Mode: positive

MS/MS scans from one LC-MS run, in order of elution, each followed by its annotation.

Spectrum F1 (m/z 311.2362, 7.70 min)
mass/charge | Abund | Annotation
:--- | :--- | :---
67.0545 | 11 | C5H7+
71.0858 | 14 | C5H11+
81.0700 | 18 | C6H9+
95.0856 | 11 | C7H11+
99.0805 | 15 | C6H11O+
109.1013 | 11 | C8H13+
131.0855 | 10 | C10H11+
147.1167 | 16 | C11H15+
157.1017 | 6 | C12H13+
159.0808 | 6 | C11H11O+
159.1174 | 6 | C12H15+
169.1020 | 5 | C13H13+
184.8891 | 10 | 
211.1488 | 6 | C16H19+
213.1641 | 5 | C16H21+ (C6H10O lost)
279.2317 | 5 | 
293.2258 | 53 | C22H29+ (H2O lost)
311.2363 | 100 | precursor
Result: The ion is C22H31O+. Confidence 0.97.

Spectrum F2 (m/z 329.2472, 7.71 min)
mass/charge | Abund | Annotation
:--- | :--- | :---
67.0545 | 30 | C5H7+
81.0700 | 43 | C6H9+
91.0542 | 27 | C7H7+
93.0699 | 48 | C7H9+
95.0855 | 37 | C7H11+
105.0699 | 29 | C8H9+
107.0855 | 34 | C8H11+
109.1012 | 30 | C8H13+
119.0855 | 39 | C9H11+
121.1012 | 43 | C9H13+
131.0855 | 36 | C10H11+
133.1012 | 44 | C10H13+
135.1167 | 29 | C10H15+
145.1011 | 30 | C11H13+
147.1168 | 33 | C11H15+
161.1326 | 28 | C12H17+
175.1482 | 29 | C13H19+
329.2472 | 100 | precursor
Result: The ion is C22H33O2+. Confidence 1.00.

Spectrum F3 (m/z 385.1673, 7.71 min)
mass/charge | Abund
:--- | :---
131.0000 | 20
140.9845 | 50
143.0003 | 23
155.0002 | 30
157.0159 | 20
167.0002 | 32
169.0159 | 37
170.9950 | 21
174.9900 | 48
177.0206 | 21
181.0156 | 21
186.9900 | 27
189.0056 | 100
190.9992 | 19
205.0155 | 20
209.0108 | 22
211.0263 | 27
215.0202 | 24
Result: Unknown.

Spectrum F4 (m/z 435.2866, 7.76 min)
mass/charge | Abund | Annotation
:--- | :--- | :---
67.0546 | 4 | C5H7+
69.0703 | 3 | 
79.0543 | 3 | 
81.0701 | 13 | C6H9+
83.0860 | 4 | 
95.0857 | 19 | C7H11+
97.1011 | 4 | C7H13+
109.1012 | 13 | C8H13+
112.9998 | 100 | CH6O4P+
121.1021 | 3 | 
123.1170 | 6 | C9H15+
137.1334 | 3 | 
155.0105 | 11 | C3H8O5P+
169.0262 | 96 | C4H10O5P+
184.8889 | 3 | 
187.0363 | 7 | C4H12O6P+
301.2556 | 3 | 
Result: Likely formula C22H43O6P ([M+H]+, ion C22H44O6P+). Confidence 0.97.
Chance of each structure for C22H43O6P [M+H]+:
  CCCCCCCCC=CCCCCCCC=COCC(O)COP(=O)(O)OC (in silico): 0.15
  something else: 0.85

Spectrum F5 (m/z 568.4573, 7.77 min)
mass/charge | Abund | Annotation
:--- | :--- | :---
57.0704 | 2 | 
62.0605 | 2 | 
81.0700 | 12 | C6H9+
84.0809 | 3 | 
95.0858 | 3 | 
102.0915 | 35 | C5H12NO+
123.1169 | 34 | C9H15+
311.2942 | 56 | C20H39O2+
311.3296 | 3 | 
312.2979 | 6 | 
328.3213 | 3 | 
368.3529 | 100 | C23H46NO2+
369.3549 | 16 | 
394.3677 | 2 | 
568.4581 | 31 | precursor
Result: Likely formula C33H61NO6 ([M+H]+, ion C33H62NO6+). Class: Fatty Acyls. Confidence 0.97.
Chance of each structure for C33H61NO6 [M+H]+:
  CCCCCCCCCCCCCCCCCC(=O)OCCN1C(C)(C)CC(OC(=O)CCC(=O)O)CC1(C)C (in silico): 0.22
  something else: 0.78

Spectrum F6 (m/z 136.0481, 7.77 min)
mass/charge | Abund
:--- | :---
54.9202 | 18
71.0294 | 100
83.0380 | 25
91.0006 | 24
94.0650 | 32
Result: Unknown.

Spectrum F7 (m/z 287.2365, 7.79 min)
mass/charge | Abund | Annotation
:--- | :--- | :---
57.0704 | 15 | C4H9+
71.0858 | 23 | C5H11+
91.0544 | 14 | C7H7+
105.0699 | 51 | C8H9+
117.0700 | 26 | C9H9+
119.0856 | 16 | C9H11+
131.0854 | 45 | C10H11+
133.1011 | 22 | C10H13+
145.1013 | 19 | C11H13+
147.1170 | 15 | C11H15+
157.1012 | 20 | C12H13+
161.0962 | 14 | C11H13O+
171.1171 | 19 | C13H15+
185.1325 | 16 | C14H17+
203.1796 | 43 | C15H23+ (C5H8O lost)
213.1636 | 15 | C16H21+ (C4H10O lost)
269.2262 | 79 | C20H29+ (H2O lost)
287.2364 | 100 | precursor
Result: The ion is C20H31O+. Confidence 1.00.

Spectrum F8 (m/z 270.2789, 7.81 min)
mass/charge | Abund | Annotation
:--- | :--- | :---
57.0704 | 17 | C4H9+
69.0700 | 1 | C5H9+
71.0858 | 18 | C5H11+
81.0700 | 1 | C6H9+
83.0856 | 1 | 
93.0704 | 1 | 
95.0861 | 2 | C7H11+
102.0911 | 2 | C5H12NO+
116.1158 | 1 | 
119.0850 | 1 | 
135.0031 | 2 | 
154.9996 | 1 | 
157.1011 | 1 | 
158.1541 | 27 | C9H20NO+
184.8893 | 2 | 
228.2332 | 5 | C14H30NO+ (C3H6 lost)
270.2791 | 100 | precursor
Result: Likely formula C17H35NO ([M+H]+, ion C17H36NO+). Confidence 0.94.
Chance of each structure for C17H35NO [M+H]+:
  N-octylnonanamide, CCCCCCCCNC(=O)CCCCCCCC: 0.14
  N,N-bis(2-ethylhexyl)formamide, CCCCC(CC)CN(C=O)CC(CC)CCCC: 0.12
  N,N-dioctylformamide, CCCCCCCCN(C=O)CCCCCCCC: 0.04
  7-methyl-N-octyloctanamide, CCCCCCCCNC(=O)CCCCCC(C)C: 0.04
  something else: 0.66

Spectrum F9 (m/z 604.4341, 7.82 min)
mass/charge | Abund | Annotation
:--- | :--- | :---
60.0811 | 5 | C3H10N+
86.0965 | 20 | C5H12N+
104.1070 | 85 | C5H14NO+
124.9999 | 7 | C2H6O4P+
184.0734 | 100 | C5H15NO4P+
586.4232 | 3 | 
604.4359 | 10 | precursor
Result: Level 3: LPC 24:2 | C32H62NO7P | [M+H]+.

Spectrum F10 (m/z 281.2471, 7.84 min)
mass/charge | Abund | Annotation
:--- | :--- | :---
55.0547 | 43 | C4H7+
57.0703 | 32 | C4H9+
67.0546 | 24 | C5H7+
69.0702 | 100 | C5H9+
81.0701 | 55 | C6H9+
83.0856 | 76 | C6H11+
95.0856 | 54 | C7H11+
97.1012 | 74 | C7H13+
109.1013 | 36 | C8H13+
111.1169 | 29 | C8H15+
119.0856 | 23 | C9H11+
121.1011 | 24 | C9H13+
123.1167 | 19 | C9H15+
133.1011 | 31 | C10H13+
147.1170 | 28 | C11H15+
149.1325 | 20 | C11H17+
161.1326 | 21 | 
245.2263 | 33 | C18H29+ (2 H2O lost)
Result: The ion is C18H33O2+. Confidence 1.00.

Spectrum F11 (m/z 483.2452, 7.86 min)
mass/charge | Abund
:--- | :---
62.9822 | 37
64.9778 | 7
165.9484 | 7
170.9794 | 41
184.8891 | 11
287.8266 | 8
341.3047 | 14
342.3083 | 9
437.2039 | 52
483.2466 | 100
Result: Not annotated.

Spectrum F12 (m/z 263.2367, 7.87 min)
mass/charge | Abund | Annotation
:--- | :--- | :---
67.0546 | 42 | C5H7+
69.0703 | 14 | C5H9+
81.0701 | 83 | C6H9+
93.0701 | 15 | C7H9+
95.0856 | 78 | C7H11+
109.1013 | 49 | C8H13+
119.0854 | 8 | C9H11+
121.1011 | 29 | C9H13+
123.1170 | 32 | C9H15+
133.1012 | 27 | C10H13+
135.1170 | 20 | C10H15+
147.1170 | 23 | C11H15+
149.1329 | 17 | C11H17+
161.1329 | 19 | C12H17+
163.1478 | 15 | C12H19+
165.1640 | 16 | C12H21+ (C6H10O lost)
245.2264 | 66 | C18H29+ (H2O lost)
263.2365 | 100 | precursor
Result: The ion is C18H31O+. Confidence 1.00.

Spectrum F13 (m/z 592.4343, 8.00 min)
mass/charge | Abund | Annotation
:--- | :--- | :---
60.0813 | 3 | 
64.9780 | 2 | 
86.0966 | 24 | C5H12N+
104.1071 | 100 | C5H14NO+
124.9999 | 5 | C2H6O4P+
140.0691 | 3 | 
184.0735 | 96 | C5H15NO4P+
184.8895 | 15 | 
210.1453 | 2 | 
229.9849 | 3 | 
252.8771 | 14 | 
320.8668 | 3 | 
448.8848 | 3 | 
592.4352 | 5 | precursor
Result: LPC 23:1, C31H62NO7P, [M+H]+; lysophosphatidylcholine by its class-specific fragments.

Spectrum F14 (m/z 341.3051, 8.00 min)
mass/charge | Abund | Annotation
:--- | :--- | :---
51.9455 | 5 | 
53.9202 | 5 | 
57.0705 | 39 | C4H9+
67.0546 | 5 | C5H7+
69.0708 | 5 | C5H9+
71.0861 | 29 | C5H11+
79.0187 | 6 | C5H3O+
81.0703 | 7 | C6H9+
83.0863 | 7 | C6H11+
85.1015 | 24 | C6H13+
95.0858 | 14 | C7H11+
97.1015 | 8 | C7H13+
109.1017 | 6 | C8H13+
256.9516 | 7 | 
341.3055 | 100 | precursor
Result: The ion is C21H41O3+. Confidence 1.00.

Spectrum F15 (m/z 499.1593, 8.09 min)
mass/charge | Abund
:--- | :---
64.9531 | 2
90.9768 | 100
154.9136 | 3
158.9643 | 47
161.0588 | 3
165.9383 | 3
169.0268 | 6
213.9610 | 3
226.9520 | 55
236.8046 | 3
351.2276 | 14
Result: Not annotated.

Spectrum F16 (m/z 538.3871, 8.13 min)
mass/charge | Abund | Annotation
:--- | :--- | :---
57.0704 | 11 | C4H9+
62.0605 | 22 | C2H8NO+
71.0859 | 9 | C5H11+
81.0701 | 3 | 
83.0858 | 6 | C6H11+
85.1013 | 8 | C6H13+
95.0854 | 6 | C7H11+
97.1013 | 4 | 
104.1072 | 4 | 
109.1012 | 3 | 
155.0104 | 8 | C3H8O5P+
366.3733 | 9 | C24H48NO+
397.3682 | 100 | C25H49O3+
398.3724 | 12 | 
477.3347 | 3 | 
497.2692 | 3 | 
Result: [M+H]+ of LPE 22:0, C27H56NO7P (rule-based lipid annotation).

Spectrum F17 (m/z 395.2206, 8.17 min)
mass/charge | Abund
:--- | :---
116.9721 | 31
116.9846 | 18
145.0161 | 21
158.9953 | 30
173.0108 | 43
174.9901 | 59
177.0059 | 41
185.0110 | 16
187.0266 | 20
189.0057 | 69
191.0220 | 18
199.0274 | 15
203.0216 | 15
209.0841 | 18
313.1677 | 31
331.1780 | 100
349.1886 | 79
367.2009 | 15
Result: Unknown.

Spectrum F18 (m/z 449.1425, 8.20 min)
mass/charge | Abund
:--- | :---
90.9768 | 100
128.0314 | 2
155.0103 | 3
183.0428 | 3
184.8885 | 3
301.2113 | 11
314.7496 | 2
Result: Not annotated.

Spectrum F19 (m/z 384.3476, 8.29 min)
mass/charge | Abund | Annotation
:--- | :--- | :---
57.0704 | 18 | C4H9+
69.0702 | 32 | C5H9+
71.0860 | 15 | C5H11+
81.0702 | 23 | C6H9+
83.0857 | 32 | C6H11+
95.0857 | 22 | C7H11+
97.1013 | 33 | C7H13+
100.0758 | 10 | C5H10NO+
109.1016 | 14 | C8H13+
111.1167 | 19 | C8H15+
114.0917 | 10 | C6H12NO+
121.1012 | 12 | C9H13+
123.1170 | 12 | C9H15+
135.1169 | 13 | C10H15+
303.3041 | 21 | C22H39+ (CH7NO3 lost)
321.3157 | 28 | C22H41O+ (CH5NO2 lost)
338.3416 | 100 | C22H44NO+ (CH2O2 lost)
339.3464 | 10 | 
Result: Likely formula C23H45NO3 ([M+H]+, ion C23H46NO3+). Confidence 0.98.

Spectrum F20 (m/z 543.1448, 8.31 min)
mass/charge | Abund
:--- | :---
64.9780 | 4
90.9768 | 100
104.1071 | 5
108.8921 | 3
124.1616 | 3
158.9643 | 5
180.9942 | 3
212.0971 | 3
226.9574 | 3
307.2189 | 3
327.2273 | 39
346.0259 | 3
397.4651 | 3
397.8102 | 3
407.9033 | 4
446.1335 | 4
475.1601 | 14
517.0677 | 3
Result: Unknown.

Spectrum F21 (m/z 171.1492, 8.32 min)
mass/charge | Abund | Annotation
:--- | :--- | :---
62.9821 | 23 | 
72.0447 | 39 | C3H6NO+ (C6H13N lost)
83.0857 | 13 | C6H11+ (C3H8N2O lost)
84.0447 | 4 | C4H6NO+ (C5H13N lost)
88.9527 | 16 | 
89.0710 | 75 | C3H9N2O+ (C6H10 lost)
100.1121 | 22 | C6H14N+ (C3H5NO lost)
129.9878 | 6 | 
130.0507 | 5 | 
130.0613 | 19 | 
171.1494 | 100 | precursor
Result: Likely formula C9H18N2O ([M+H]+, ion C9H19N2O+). Confidence 0.94.

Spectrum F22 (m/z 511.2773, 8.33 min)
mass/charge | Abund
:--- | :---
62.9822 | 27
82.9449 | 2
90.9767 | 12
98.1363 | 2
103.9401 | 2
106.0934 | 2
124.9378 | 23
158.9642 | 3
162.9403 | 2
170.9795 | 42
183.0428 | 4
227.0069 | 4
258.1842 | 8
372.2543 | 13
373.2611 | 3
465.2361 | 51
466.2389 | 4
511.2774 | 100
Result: No annotation.

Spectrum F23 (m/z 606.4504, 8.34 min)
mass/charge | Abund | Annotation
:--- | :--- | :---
60.0813 | 3 | 
86.0965 | 19 | C5H12N+
104.1071 | 86 | C5H14NO+
124.9998 | 8 | C2H6O4P+
184.0736 | 100 | C5H15NO4P+
606.4500 | 7 | precursor
Result: [M+H]+ of LPC 24:1, C32H64NO7P (rule-based lipid annotation).

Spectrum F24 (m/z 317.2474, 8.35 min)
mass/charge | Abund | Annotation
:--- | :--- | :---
67.0546 | 20 | C5H7+
81.0701 | 32 | C6H9+
91.0542 | 21 | C7H7+
93.0700 | 25 | C7H9+
95.0856 | 29 | C7H11+
105.0699 | 19 | C8H9+
107.0856 | 20 | C8H11+
109.1013 | 23 | C8H13+
119.0857 | 30 | C9H11+
121.1013 | 32 | C9H13+
133.1013 | 32 | C10H13+
135.1169 | 26 | C10H15+
147.1170 | 25 | C11H15+
161.1327 | 30 | C12H17+
175.1483 | 23 | C13H19+
267.2107 | 19 | C20H27+ (CH6O2 lost)
285.2211 | 26 | C20H29O+ (CH4O lost)
317.2475 | 100 | precursor
Result: The ion is C21H33O2+. Confidence 1.00.

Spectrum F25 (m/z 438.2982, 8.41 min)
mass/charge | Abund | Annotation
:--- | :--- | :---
57.0703 | 11 | C4H9+
81.0706 | 6 | C6H9+
83.0858 | 6 | C6H11+
85.1012 | 6 | C6H13+
90.9767 | 10 | 
95.0856 | 11 | C7H11+
97.1014 | 7 | C7H13+
98.9842 | 8 | H4O4P+
112.9248 | 6 | 
113.0001 | 7 | CH6O4P+
141.9589 | 6 | 
155.0105 | 100 | C3H8O5P+
Result: The ion is C21H45NO6P+. Confidence 0.99.
Chance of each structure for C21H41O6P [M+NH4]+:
  CPA(18:0/0:0), CCCCCCCCCCCCCCCCCC(=O)OCC1COP(=O)(O)O1: 0.45
  CCCCCCCC=CCCCCCCCCC1OCC(COP(=O)(O)O)O1: 0.03
  something else: 0.52

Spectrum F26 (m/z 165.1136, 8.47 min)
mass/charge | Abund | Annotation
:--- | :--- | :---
59.0610 | 5 | C2H7N2+
83.0605 | 26 | C4H7N2+ (C4H6N2 lost)
107.0605 | 66 | C6H7N2+ (C2H6N2 lost)
115.9646 | 3 | 
120.0809 | 43 | 
124.0871 | 100 | C6H10N3+ (C2H3N lost)
125.0709 | 3 | 
125.0822 | 3 | 
148.0871 | 77 | C8H10N3+ (NH3 lost)
149.0907 | 2 | 
165.1139 | 50 | precursor
Result: The ion is C8H13N4+. Confidence 1.00.

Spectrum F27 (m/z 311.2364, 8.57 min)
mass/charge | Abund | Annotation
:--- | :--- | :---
90.9768 | 11 | 
95.0857 | 5 | C7H11+
107.9671 | 8 | 
109.1012 | 6 | C8H13+
129.0700 | 5 | C10H9+
159.0810 | 12 | C11H11O+
169.1011 | 5 | C13H13+
171.1168 | 6 | C13H15+
181.1014 | 6 | C14H13+
184.8892 | 9 | 
185.1333 | 6 | C14H17+
199.1115 | 6 | C14H15O+
211.1488 | 6 | C16H19+
213.1640 | 5 | C16H21+ (C6H10O lost)
223.1492 | 5 | C17H19+ (C5H12O lost)
227.1792 | 6 | C17H23+ (C5H8O lost)
293.2261 | 32 | C22H29+ (H2O lost)
311.2365 | 100 | precursor
Result: The ion is C22H31O+. Possibly formed in the source. Confidence 0.99.

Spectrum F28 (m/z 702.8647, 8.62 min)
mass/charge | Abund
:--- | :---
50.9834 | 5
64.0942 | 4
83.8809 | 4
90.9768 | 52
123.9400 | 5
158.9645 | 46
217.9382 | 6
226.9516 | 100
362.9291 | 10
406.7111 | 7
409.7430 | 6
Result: Unknown.

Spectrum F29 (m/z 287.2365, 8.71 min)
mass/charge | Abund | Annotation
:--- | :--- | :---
57.0705 | 10 | C4H9+
71.0858 | 11 | C5H11+
85.1012 | 9 | C6H13+
91.0541 | 8 | C7H7+
105.0701 | 52 | C8H9+
117.0699 | 18 | C9H9+
129.0700 | 12 | C10H9+
131.0858 | 36 | C10H11+
145.1013 | 12 | C11H13+
157.1015 | 18 | C12H13+
161.0964 | 12 | C11H13O+
171.1170 | 20 | C13H15+
175.1123 | 11 | C12H15O+
185.1322 | 10 | C14H17+
199.1485 | 10 | C15H19+ (C5H12O lost)
243.2111 | 12 | C18H27+ (C2H4O lost)
269.2268 | 38 | C20H29+ (H2O lost)
287.2369 | 100 | precursor
Result: The ion is C20H31O+. Confidence 1.00.
